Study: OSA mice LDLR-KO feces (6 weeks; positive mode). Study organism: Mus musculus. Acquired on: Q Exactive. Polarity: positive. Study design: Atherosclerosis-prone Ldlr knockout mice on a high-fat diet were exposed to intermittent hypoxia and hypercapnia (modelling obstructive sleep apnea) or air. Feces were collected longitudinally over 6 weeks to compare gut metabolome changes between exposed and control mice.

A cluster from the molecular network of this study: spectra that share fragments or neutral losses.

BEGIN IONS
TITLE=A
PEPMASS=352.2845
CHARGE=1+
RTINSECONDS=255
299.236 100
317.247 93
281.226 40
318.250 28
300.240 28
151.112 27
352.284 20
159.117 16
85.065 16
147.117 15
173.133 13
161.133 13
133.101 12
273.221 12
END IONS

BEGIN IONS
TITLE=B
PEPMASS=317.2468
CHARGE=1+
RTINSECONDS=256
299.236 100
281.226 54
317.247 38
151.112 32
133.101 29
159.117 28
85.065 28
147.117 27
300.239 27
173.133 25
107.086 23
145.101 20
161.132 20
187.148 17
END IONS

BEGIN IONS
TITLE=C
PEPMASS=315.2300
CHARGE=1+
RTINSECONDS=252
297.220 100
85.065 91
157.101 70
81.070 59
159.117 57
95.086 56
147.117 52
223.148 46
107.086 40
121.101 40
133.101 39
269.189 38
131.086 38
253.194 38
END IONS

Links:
A = B +H5NO (35.038)
B = C +H2 (2.017)

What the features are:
B: Tentative: pregnenolone (C21H32O2, [M+H]+), CC(=O)C1CCC2C3CC=C4CC(O)CCC4(C)C3CCC12C, or a close isomer. May be an in-source fragment of A.
A: C21H38NO3+; most likely C21H34O3 as [M+NH4]+. No structure assigned. Likely class: Steroids and steroid derivatives.
C: Composition C21H31O2+; not identified further.
